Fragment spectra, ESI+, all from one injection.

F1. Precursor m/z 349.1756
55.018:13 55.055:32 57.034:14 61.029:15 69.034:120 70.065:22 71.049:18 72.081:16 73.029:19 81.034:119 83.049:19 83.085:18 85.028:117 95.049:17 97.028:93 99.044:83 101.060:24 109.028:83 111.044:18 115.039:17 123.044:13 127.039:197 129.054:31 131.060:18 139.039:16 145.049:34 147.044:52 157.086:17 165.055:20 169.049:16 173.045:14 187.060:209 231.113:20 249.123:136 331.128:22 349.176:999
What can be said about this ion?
Tentative composition C18H25N2O5+. Elutes at 126 s.
Fragment ions: 349.176 = C18H25N2O5+ precursor; 249.123 = C13H17N2O3+; 231.113 = C13H15N2O2+; 187.060 = C8H11O5+; 173.045 = C7H9O5+; 169.049 = C8H9O4+; 165.055 = C9H9O3+; 157.086 = C8H13O3+; 147.044 = C9H7O2+; 145.049 = C6H9O4+; 139.039 = C7H7O3+; 131.060 = C8H7N2+; 129.054 = C6H9O3+; 127.039 = C6H7O3+; 123.044 = C7H7O2+; 115.039 = C5H7O3+; 111.044 = C6H7O2+; 109.028 = C6H5O2+; 101.060 = C5H9O2+; 99.044 = C5H7O2+; 97.028 = C5H5O2+; 95.049 = C6H7O+; 85.028 = C4H5O2+; 83.085 = C6H11+; 83.049 = C5H7O+; 81.034 = C5H5O+; 73.029 = C3H5O2+; 72.081 = C4H10N+; 71.049 = C4H7O+; 70.065 = C4H8N+; 69.034 = C4H5O+; 61.029 = C2H5O2+; 57.034 = C3H5O+; 55.055 = C4H7+; 55.018 = C3H3O+

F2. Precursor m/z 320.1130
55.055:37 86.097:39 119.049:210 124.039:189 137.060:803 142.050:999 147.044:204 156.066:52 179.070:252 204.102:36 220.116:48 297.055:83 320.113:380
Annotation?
Ion C16H18NO6+, likely [M+H]+ of C16H17NO6; structure open. Elutes at 146 s.
Fragment ions: 320.113 = C16H18NO6+ precursor; 179.070 = C10H11O3+; 156.066 = C7H10NO3+; 147.044 = C9H7O2+; 142.050 = C6H8NO3+; 137.060 = C8H9O2+; 124.039 = C6H6NO2+; 119.049 = C8H7O+

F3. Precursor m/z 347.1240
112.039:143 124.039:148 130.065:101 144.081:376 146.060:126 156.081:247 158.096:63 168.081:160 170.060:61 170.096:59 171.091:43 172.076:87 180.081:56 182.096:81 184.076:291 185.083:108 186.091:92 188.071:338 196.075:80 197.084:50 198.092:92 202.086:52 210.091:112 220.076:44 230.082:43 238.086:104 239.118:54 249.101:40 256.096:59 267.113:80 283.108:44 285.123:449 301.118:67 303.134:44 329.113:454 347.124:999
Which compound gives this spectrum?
Best formula C17H18N2O6 as [M+H]+; not identified further. Elutes at 154 s.
Fragment ions: 347.124 = C17H19N2O6+ precursor; 329.113 = C17H17N2O5+ (loss of H2O); 303.134 = C16H19N2O4+ (loss of CO2); 301.118 = C16H17N2O4+ (loss of CH2O2); 285.123 = C16H17N2O3+ (loss of CH2O3); 283.108 = C16H15N2O3+ (loss of CH2O2 + H2O); 267.113 = C16H15N2O2+ (loss of CH4O4); 256.096 = C15H14NO3+ (loss of C2H5NO3); 249.101 = C16H13N2O+ (loss of CH6O5); 239.118 = C15H15N2O+; 238.086 = C15H12NO2+; 230.082 = C13H12NO3+; 220.076 = C15H10NO+; 210.091 = C14H12NO+; 202.086 = C12H12NO2+; 198.092 = C13H12NO+; 197.084 = C13H11NO+•; 196.075 = C13H10NO+; 188.071 = C11H10NO2+; 186.091 = C12H12NO+; 185.083 = C12H11NO+•; 184.076 = C12H10NO+; 182.096 = C13H12N+; 180.081 = C13H10N+; 172.076 = C11H10NO+; 171.091 = C11H11N2+; 170.096 = C12H12N+; 170.060 = C11H8NO+; 168.081 = C12H10N+; 158.096 = C11H12N+; 156.081 = C11H10N+; 146.060 = C9H8NO+; 144.081 = C10H10N+; 130.065 = C9H8N+; 124.039 = C6H6NO2+; 112.039 = C5H6NO2+

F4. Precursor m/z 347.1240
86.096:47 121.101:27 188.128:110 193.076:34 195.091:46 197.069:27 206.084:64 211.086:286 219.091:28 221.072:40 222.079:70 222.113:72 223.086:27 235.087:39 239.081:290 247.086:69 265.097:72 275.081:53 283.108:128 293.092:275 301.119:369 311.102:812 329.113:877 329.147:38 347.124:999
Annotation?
Ion C17H19N2O6+, likely [M+H]+ of C17H18N2O6; structure open. Likely class: Harmala alkaloids. Elutes at 130 s.
Chance of each structure for C17H18N2O6 [M+H]+: 13% O=C(O)c1cc2c([nH]c3ccccc32)c(C(O)CC(O)C(O)CO)n1 (in silico); 4% O=C(O)C(O)CC(O)C(O)C(O)c1nccc2c1[nH]c1ccccc12 (in silico); 83% not listed
Fragment ions: 347.124 = C17H19N2O6+ precursor; 329.113 = C17H17N2O5+ (loss of H2O); 311.102 = C17H15N2O4+ (loss of 2 H2O); 301.119 = C16H17N2O4+ (loss of CH2O2); 293.092 = C17H13N2O3+ (loss of 3 H2O); 283.108 = C16H15N2O3+ (loss of CH2O2 + H2O); 275.081 = C17H11N2O2+ (loss of H8O4); 265.097 = C16H13N2O2+ (loss of CH6O4); 247.086 = C16H11N2O+; 239.081 = C14H11N2O2+; 235.087 = C15H11N2O+; 222.113 = C12H16NO3+; 221.072 = C14H9N2O+; 211.086 = C13H11N2O+; 195.091 = C13H11N2+; 86.096 = C5H12N+

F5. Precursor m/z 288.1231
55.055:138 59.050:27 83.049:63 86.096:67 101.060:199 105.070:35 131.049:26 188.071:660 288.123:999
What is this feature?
Ion formula C16H18NO4+; adduct and structure open. Elutes at 139 s.
Fragment ions: 288.123 = C16H18NO4+ precursor; 188.071 = C11H10NO2+; 105.070 = C8H9+; 101.060 = C5H9O2+; 86.096 = C5H12N+; 83.049 = C5H7O+; 59.050 = C3H7O+; 55.055 = C4H7+

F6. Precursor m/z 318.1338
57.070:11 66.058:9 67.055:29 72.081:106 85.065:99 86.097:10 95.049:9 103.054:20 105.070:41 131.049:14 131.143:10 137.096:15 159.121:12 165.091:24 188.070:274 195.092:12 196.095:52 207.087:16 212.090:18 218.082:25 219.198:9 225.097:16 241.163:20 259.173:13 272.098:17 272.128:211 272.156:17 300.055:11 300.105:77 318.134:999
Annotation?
Ion C17H20NO5+, likely [M+H]+ of C17H19NO5; structure open. Elutes at 129 s.
Fragment ions: 318.134 = C17H20NO5+ precursor; 272.128 = C16H18NO3+ (loss of CH2O2); 218.082 = C12H12NO3+; 188.070 = C11H10NO2+; 165.091 = C10H13O2+; 137.096 = C9H13O+; 131.049 = C9H7O+; 105.070 = C8H9+; 103.054 = C8H7+; 85.065 = C5H9O+; 72.081 = C4H10N+; 67.055 = C5H7+; 57.070 = C4H9+

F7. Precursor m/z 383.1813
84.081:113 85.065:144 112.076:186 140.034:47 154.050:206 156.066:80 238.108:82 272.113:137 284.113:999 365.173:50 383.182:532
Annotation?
C18H27N2O7+ fits the precursor and fragments; [M+H]+ of C18H26N2O7. Structure not assigned. Elutes at 128 s.
Fragment ions: 383.182 = C18H27N2O7+ precursor; 284.113 = C13H18NO6+ (loss of C5H9NO); 272.113 = C12H18NO6+; 238.108 = C12H16NO4+; 156.066 = C7H10NO3+; 154.050 = C7H8NO3+; 140.034 = C6H6NO3+; 112.076 = C6H10NO+; 85.065 = C5H9O+; 84.081 = C5H10N+

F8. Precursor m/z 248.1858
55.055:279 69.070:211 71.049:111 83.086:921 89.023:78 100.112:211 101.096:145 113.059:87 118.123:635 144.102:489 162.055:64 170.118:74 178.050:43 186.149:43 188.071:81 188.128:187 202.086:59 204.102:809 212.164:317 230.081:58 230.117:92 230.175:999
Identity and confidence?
Ion C12H26NO4+, likely [M+H]+ of C12H25NO4; structure open. Elutes at 139 s.
Fragment ions: 230.175 = C12H24NO3+ (loss of H2O); 212.164 = C12H22NO2+ (loss of 2 H2O); 188.128 = C9H18NO3+ (loss of C3H8O); 186.149 = C10H20NO2+ (loss of C2H6O2); 170.118 = C9H16NO2+ (loss of C3H10O2); 144.102 = C7H14NO2+; 118.123 = C6H16NO+; 113.059 = C6H9O2+; 101.096 = C6H13O+; 100.112 = C6H14N+; 89.023 = C3H5O3+; 83.086 = C6H11+; 71.049 = C4H7O+; 69.070 = C5H9+; 55.055 = C4H7+

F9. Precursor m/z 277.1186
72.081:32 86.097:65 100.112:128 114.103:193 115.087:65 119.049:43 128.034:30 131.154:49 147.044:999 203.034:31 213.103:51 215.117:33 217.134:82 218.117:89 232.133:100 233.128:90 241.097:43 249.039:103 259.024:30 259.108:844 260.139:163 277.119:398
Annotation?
Ion C14H17N2O4+, likely [M+H]+ of C14H16N2O4; structure open. Elutes at 140 s.
Fragment ions: 277.119 = C14H17N2O4+ precursor; 259.108 = C14H15N2O3+ (loss of H2O); 241.097 = C14H13N2O2+ (loss of 2 H2O); 233.128 = C13H17N2O2+ (loss of CO2); 218.117 = C13H16NO2+ (loss of CHNO2); 213.103 = C13H13N2O+ (loss of CH2O2 + H2O); 147.044 = C9H7O2+; 119.049 = C8H7O+; 115.087 = C5H11N2O+; 86.097 = C5H12N+

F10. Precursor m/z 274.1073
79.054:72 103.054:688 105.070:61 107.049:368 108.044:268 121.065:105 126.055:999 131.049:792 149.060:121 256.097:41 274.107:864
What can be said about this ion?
Ion formula C15H16NO4+; adduct and structure open. Elutes at 131 s.
Chance of each structure for C15H15NO4 [M+H]+: 18% Cc1cc(O)cc(=O)n1C(Cc1ccccc1)C(=O)O; 16% Cc1c(O)c(=O)ccn1C(Cc1ccccc1)C(=O)O; 66% not listed
Fragment ions: 274.107 = C15H16NO4+ precursor; 256.097 = C15H14NO3+ (loss of H2O); 149.060 = C9H9O2+; 131.049 = C9H7O+; 126.055 = C6H8NO2+; 121.065 = C8H9O+; 108.044 = C6H6NO+; 107.049 = C7H7O+; 105.070 = C8H9+; 103.054 = C8H7+; 79.054 = C6H7+

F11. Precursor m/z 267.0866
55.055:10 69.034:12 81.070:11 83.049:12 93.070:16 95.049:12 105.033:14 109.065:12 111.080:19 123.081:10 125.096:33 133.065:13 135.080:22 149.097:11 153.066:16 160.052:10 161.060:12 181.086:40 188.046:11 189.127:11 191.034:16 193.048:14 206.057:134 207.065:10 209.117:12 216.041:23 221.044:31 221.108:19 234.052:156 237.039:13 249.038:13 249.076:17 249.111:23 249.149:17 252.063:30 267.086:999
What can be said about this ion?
Ion C13H15O6+, likely [M+H]+ of C13H14O6; structure open. Elutes at 149 s.
Chance of each structure for C13H14O6 [M+H]+: 9% COc1cc2c(C)c(CO)oc(=O)c2c(O)c1OC (in silico); 4% 8-hydroxy-5,6,7-trimethoxy-3-methylisochromen-1-one, COc1c(OC)c(O)c2c(=O)oc(C)cc2c1OC; 87% not listed
Fragment ions: 267.086 = C13H15O6+ precursor; 252.063 = C12H12O6+•; 249.076 = C13H13O5+ (loss of H2O); 237.039 = C11H9O6+ (loss of C2H6); 234.052 = C12H10O5+•; 221.044 = C11H9O5+ (loss of C2H6O); 207.065 = C11H11O4+ (loss of C2H4O2); 206.057 = C11H10O4+•; 191.034 = C10H7O4+ (loss of C3H8O2); 181.086 = C10H13O3+ (loss of C3H2O3); 161.060 = C10H9O2+; 149.097 = C10H13O+; 135.080 = C9H11O+; 133.065 = C9H9O+; 123.081 = C8H11O+; 111.080 = C7H11O+; 109.065 = C7H9O+; 105.033 = C7H5O+; 95.049 = C6H7O+; 93.070 = C7H9+; 83.049 = C5H7O+; 81.070 = C6H9+; 69.034 = C4H5O+; 55.055 = C4H7+

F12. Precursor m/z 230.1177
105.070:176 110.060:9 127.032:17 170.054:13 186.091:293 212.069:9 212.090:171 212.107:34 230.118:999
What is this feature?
Ion formula C14H16NO2+; adduct and structure open. Elutes at 129 s.
Fragment ions: 230.118 = C14H16NO2+ precursor; 212.107 = C14H14NO+ (loss of H2O); 186.091 = C12H12NO+ (loss of C2H4O); 105.070 = C8H9+

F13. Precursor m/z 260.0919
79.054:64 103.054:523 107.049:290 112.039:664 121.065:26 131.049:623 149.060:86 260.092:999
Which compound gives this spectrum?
Ion formula C14H14NO4+; adduct and structure open. Elutes at 148 s.
Fragment ions: 260.092 = C14H14NO4+ precursor; 149.060 = C9H9O2+; 131.049 = C9H7O+; 112.039 = C5H6NO2+; 107.049 = C7H7O+; 103.054 = C8H7+; 79.054 = C6H7+

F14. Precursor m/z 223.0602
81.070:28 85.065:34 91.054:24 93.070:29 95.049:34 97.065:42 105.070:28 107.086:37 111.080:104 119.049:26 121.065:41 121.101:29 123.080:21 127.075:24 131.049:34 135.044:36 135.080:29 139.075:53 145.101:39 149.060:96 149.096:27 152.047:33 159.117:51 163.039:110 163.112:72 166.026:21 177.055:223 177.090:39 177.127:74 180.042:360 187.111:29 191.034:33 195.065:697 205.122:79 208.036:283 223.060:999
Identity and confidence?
Ion C11H11O5+, likely [M+H]+ of C11H10O5; structure open. Elutes at 154 s.
Fragment ions: 223.060 = C11H11O5+ precursor; 208.036 = C10H8O5+•; 195.065 = C10H11O4+ (loss of CO); 191.034 = C10H7O4+ (loss of CH4O); 180.042 = C9H8O4+•; 177.055 = C10H9O3+ (loss of CH2O2); 163.039 = C9H7O3+ (loss of C2H4O2); 149.060 = C9H9O2+ (loss of C2H2O3); 139.075 = C8H11O2+ (loss of C3O3); 135.080 = C9H11O+ (loss of C2O4); 135.044 = C8H7O2+ (loss of C3H4O3); 131.049 = C9H7O+ (loss of C2H4O4); 121.065 = C8H9O+; 107.086 = C8H11+; 105.070 = C8H9+; 95.049 = C6H7O+; 93.070 = C7H9+

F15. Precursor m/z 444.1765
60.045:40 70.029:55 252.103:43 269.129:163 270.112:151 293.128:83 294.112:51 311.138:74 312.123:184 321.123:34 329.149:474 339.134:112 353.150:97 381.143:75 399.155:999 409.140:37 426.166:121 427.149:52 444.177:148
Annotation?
Ion C22H26N3O7+, likely [M+H]+ of C22H25N3O7; structure open. Likely class: Carboxylic acids and derivatives. Elutes at 155 s.
Chance of each structure for C22H25N3O7 [M+H]+: 12% COC(=O)C1Cc2ccc(cc2)Oc2cc(ccc2O)CC(N)C(=O)NC(CO)C(=O)N1 (in silico); 88% not listed
Fragment ions: 444.177 = C22H26N3O7+ precursor; 426.166 = C22H24N3O6+ (loss of H2O); 399.155 = C21H23N2O6+ (loss of CH3NO); 353.150 = C20H21N2O4+ (loss of C2H5NO3); 339.134 = C19H19N2O4+; 329.149 = C18H21N2O4+; 312.123 = C18H18NO4+; 311.138 = C18H19N2O3+; 294.112 = C18H16NO3+; 293.128 = C18H17N2O2+; 270.112 = C16H16NO3+; 269.129 = C16H17N2O2+; 252.103 = C16H14NO2+; 70.029 = C3H4NO+; 60.045 = C2H6NO+

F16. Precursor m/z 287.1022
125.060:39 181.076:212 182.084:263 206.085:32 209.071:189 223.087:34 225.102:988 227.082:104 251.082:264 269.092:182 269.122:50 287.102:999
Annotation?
Ion C15H15N2O4+, likely [M+H]+ of C15H14N2O4; structure open. Elutes at 132 s.
Chance of each structure for C15H14N2O4 [M+H]+: 7% O=C(O)CC(O)C(O)c1nccc2c1[nH]c1ccccc12 (in silico); 3% COc1ccc2c(c1)[nH]c1c(C(O)CC(=O)O)nccc12 (in silico); 90% not listed
Fragment ions: 287.102 = C15H15N2O4+ precursor; 269.092 = C15H13N2O3+ (loss of H2O); 251.082 = C15H11N2O2+ (loss of 2 H2O); 227.082 = C13H11N2O2+ (loss of C2H4O2); 225.102 = C14H13N2O+ (loss of CH2O3); 209.071 = C13H9N2O+ (loss of C2H6O3); 182.084 = C12H10N2+•; 181.076 = C12H9N2+

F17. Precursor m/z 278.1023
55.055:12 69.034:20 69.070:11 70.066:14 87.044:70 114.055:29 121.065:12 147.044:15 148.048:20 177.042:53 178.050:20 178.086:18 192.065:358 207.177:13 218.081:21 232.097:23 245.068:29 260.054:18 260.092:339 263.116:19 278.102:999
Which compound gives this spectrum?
Ion formula C14H16NO5+; adduct and structure open. Elutes at 132 s.
Fragment ions: 278.102 = C14H16NO5+ precursor; 260.092 = C14H14NO4+ (loss of H2O); 232.097 = C13H14NO3+ (loss of CH2O2); 218.081 = C12H12NO3+ (loss of C2H4O2); 192.065 = C10H10NO3+ (loss of C4H6O2); 178.086 = C10H12NO2+; 178.050 = C9H8NO3+; 177.042 = C9H7NO3+•; 147.044 = C9H7O2+; 114.055 = C5H8NO2+; 87.044 = C4H7O2+; 69.034 = C4H5O+

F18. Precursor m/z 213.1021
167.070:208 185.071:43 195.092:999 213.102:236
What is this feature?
Ion C13H13N2O+, likely [M+H]+ of C13H12N2O; structure open. Elutes at 155 s.
Fragment ions: 213.102 = C13H13N2O+ precursor; 195.092 = C13H11N2+ (loss of H2O); 185.071 = C11H9N2O+ (loss of C2H4)

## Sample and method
Source given for the study: environmental samples
Instrument: Q Exactive
Method: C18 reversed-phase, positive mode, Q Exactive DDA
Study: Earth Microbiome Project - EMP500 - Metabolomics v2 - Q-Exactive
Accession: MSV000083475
